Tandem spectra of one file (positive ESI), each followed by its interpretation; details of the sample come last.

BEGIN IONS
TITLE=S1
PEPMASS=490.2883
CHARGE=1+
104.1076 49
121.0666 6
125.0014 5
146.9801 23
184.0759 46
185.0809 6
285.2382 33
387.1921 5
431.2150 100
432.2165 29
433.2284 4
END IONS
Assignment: Tentative: LPC 14:0 (C22H46NO7P, [M+Na]+). Compound class: lysophosphatidylcholine. tR 5.4 min.
Peak formulas, by exact mass: 104.1076 = C5H14NO+; 387.1921 = C17H33NaO6P+ (loss of C5H13NO); 431.2150 = C19H37NaO7P+ (loss of C3H9N)

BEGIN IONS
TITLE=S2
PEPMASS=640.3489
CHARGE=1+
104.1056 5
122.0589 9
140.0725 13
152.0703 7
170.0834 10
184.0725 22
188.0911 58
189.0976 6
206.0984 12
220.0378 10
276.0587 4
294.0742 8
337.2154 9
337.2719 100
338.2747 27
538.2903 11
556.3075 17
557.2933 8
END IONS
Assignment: C29H55NO12P+; most likely C29H54NO12P as [M+H]+. No structure assigned. Class: Glycerophospholipids. (p = 0.94). tR 5.6 min.
Peak formulas, by exact mass: 104.1056 = C5H14NO+; 122.0589 = C7H8NO+; 152.0703 = C8H10NO2+; 188.0911 = C8H14NO4+; 337.2719 = C21H37O3+
Candidates for C29H54NO12P [M+H]+, with the chance of each: CCCCCC=CCC=CCCCCCCCC(=O)OCC(O)COP(=O)(O)OCCNCC1(O)OCC(O)C(O)C1O, p=44%; CCCCCC=CCC=CCCCCCCCC(=O)OC(CO)COP(=O)(O)OCCNCC1(O)OCC(O)C(O)C1O, p=27%; Hexosyl LPE 18:2, CCCCCC=CCC=CCCCCCCCC(=O)OC(CO)COP(=O)(O)OCCNC1OC(CO)C(O)C(O)C1O, p=6%; something else, p=23%

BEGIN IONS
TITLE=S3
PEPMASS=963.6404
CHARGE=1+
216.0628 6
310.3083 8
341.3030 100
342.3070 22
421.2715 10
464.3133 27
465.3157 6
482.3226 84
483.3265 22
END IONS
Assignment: Ion formula C46H97N2O14P2+; adduct and structure open. Class: Glycerophospholipids. (p = 0.95). tR 6.4 min.
Peak formulas, by exact mass: 216.0628 = C5H15NO6P+; 310.3083 = C20H40NO+; 341.3030 = C21H41O3+

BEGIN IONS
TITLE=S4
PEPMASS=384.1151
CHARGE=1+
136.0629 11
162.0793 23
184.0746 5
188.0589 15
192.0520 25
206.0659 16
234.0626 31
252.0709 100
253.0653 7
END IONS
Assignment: C14H17N5O8, seen as [M+H]+. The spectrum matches S-N6-succinyladenosine, c1nc2c(NC(CC(=O)O)C(=O)O)ncnc2n1C1OC(CO)C(O)C1O (MSI level 2). tR 0.8 min.
Peak formulas, by exact mass: 192.0520 = C7H6N5O2+ (loss of C7H12O6)

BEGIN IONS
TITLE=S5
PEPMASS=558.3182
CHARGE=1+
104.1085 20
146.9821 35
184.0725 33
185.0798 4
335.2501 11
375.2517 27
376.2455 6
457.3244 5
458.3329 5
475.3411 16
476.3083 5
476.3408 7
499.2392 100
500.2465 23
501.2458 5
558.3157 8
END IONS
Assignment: Lipid PC 18:1 (C26H50NO8P, [M+Na]+); chains and positions are not fixed. (p = 0.90). tR 4.9 min.
Peak formulas, by exact mass: 146.9821 = C2H5NaO4P+; 376.2455 = C20H35NNaO4+ (loss of C6H15O4P); 458.3329 = C23H50NNaO4P+ (loss of C3O4); 476.3083 = C22H48NNaO6P+ (loss of C4H2O2); 499.2392 = C23H41NaO8P+ (loss of C3H9N); 558.3157 = C26H50NNaO8P+ precursor

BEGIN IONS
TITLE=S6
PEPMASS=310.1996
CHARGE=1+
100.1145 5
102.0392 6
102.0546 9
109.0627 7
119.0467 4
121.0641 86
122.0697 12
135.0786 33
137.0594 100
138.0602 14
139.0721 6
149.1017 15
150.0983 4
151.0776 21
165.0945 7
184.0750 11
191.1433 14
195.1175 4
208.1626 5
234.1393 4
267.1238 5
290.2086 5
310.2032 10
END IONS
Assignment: Ion formula C17H28NO4+; adduct and structure open. (p = 0.92). tR 4.4 min.
Peak formulas, by exact mass: 102.0546 = C4H8NO2+; 121.0641 = C8H9O+ (loss of C9H19NO3); 137.0594 = C8H9O2+ (loss of C9H19NO2); 191.1433 = C13H19O+ (loss of C4H9NO3); 195.1175 = C15H15+ (loss of C2H13NO4); 310.2032 = C17H28NO4+ precursor

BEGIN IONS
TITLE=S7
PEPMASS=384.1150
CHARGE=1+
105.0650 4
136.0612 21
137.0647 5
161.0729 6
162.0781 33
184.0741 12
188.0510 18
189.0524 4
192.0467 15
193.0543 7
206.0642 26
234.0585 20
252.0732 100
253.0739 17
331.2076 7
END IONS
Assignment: [M+H]+ of S-N6-succinyladenosine (C14H17N5O8); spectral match. n1(C2OC(CO)C(O)C2O)cnc2c(NC(CC(=O)O)C(=O)O)ncnc21. tR 0.8 min.
Peak formulas, by exact mass: 162.0781 = C7H8N5+; 252.0732 = C9H10N5O4+ from *n1cnc2c(NC(CC(=O)O)C(=O)O)ncnc21

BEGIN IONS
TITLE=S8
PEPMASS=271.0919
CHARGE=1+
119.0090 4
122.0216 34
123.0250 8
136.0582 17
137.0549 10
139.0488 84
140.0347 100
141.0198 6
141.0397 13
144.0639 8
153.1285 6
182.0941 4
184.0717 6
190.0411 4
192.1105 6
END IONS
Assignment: C11H15N2O6+; most likely C11H14N2O6 as [M+H]+. No structure assigned. (p = 0.92). tR 0.5 min.
Peak formulas, by exact mass: 119.0090 = C2H3N2O4+ (loss of C9H12O2); 137.0549 = C3H9N2O4+ (loss of C8H6O2); 139.0488 = C6H7N2O2+ (loss of C5H8O4); 140.0347 = C6H6NO3+ (loss of C5H9NO3)
Candidates for C11H14N2O6 [M+H]+, with the chance of each: NC(=O)c1cccn(C2OC(CO)C(O)C2O)c1=O, p=25%; 1 Beta-ribofuranosylpyridin-4-one 3-carboxamide, NC(=O)c1cn(C2OC(CO)C(O)C2O)ccc1=O, p=7%; something else, p=68%

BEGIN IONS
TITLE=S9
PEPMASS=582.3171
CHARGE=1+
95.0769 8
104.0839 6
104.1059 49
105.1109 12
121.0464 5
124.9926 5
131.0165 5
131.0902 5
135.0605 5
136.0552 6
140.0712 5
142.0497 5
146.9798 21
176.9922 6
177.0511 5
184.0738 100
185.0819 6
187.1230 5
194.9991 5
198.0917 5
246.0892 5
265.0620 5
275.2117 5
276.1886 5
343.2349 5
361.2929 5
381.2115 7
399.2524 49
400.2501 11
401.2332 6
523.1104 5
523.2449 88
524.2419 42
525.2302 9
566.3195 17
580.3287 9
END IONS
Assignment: Ion formula C28H50NNaO8P+; adduct and structure open. Class: Glycerophospholipids. This ion alone may not settle the call. (p = 0.98). tR 5.0 min.
Peak formulas, by exact mass: 104.1059 = C5H14NO+; 140.0712 = C7H10NO2+; 142.0497 = C6H8NO3+; 176.9922 = C3H7NaO5P+; 177.0511 = C8H10NaO3+; 185.0819 = C9H13O4+; 198.0917 = C13H12NO+; 361.2929 = C20H41O5+; 523.2449 = C25H41NaO8P+ (loss of C3H9N); 524.2419 = C24H40NNaO8P+ (loss of C4H10)

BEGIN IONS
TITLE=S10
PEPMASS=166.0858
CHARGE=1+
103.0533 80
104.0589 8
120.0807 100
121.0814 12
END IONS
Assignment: Phenylalanine, NC(Cc1ccccc1)C(=O)O; C9H11NO2, [M+H]+. No standard was run. Class: Carboxylic acids and derivatives. (p = 0.92). tR 0.4 min.
Peak formulas, by exact mass: 103.0533 = C8H7+ (loss of CH5NO2); 120.0807 = C8H10N+ phenylalanine immonium
Candidates for C9H11NO2 [M+H]+, with the chance of each: Phenylalanine, NC(Cc1ccccc1)C(=O)O, p=92%; something else, p=8%

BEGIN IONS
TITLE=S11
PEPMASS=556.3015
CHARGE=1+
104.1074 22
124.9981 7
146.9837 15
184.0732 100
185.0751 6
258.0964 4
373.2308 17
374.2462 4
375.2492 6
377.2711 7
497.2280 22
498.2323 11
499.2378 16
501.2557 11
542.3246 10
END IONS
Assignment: Ion formula C26H48NNaO8P+; adduct and structure open. Class: Glycerophospholipids. (p = 0.98). tR 5.0 min.
Peak formulas, by exact mass: 104.1074 = C5H14NO+; 146.9837 = C4H4O4P+; 375.2492 = C21H36NaO4+ (loss of C5H12NO4P); 377.2711 = C23H37O4+ (loss of C3H11NNaO4P); 497.2280 = C23H39NaO8P+ (loss of C3H9N); 501.2557 = C23H43NaO8P+ (loss of C3H5N)

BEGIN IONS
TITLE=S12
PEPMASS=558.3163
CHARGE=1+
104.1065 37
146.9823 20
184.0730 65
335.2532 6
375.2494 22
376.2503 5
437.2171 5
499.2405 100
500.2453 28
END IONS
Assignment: Lipid PC 18:1 (C26H50NO8P, [M+Na]+); chains and positions are not fixed. (p = 0.92). tR 4.9 min.
Peak formulas, by exact mass: 104.1065 = C5H14NO+; 146.9823 = C2H5NaO4P+; 335.2532 = C19H36NaO3+; 375.2494 = C21H36NaO4+ (loss of C5H14NO4P); 499.2405 = C23H41NaO8P+ (loss of C3H9N)

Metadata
Source given for the study: animalia
Acquired on: maXis
Preparation in this study: Bile extracts, positive mode LC-MS/MS on a Bruker maXis instrument.
Sample: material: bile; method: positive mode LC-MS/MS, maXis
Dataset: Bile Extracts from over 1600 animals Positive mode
Tags: Bile Acids, Animals, Bile Salts
Repository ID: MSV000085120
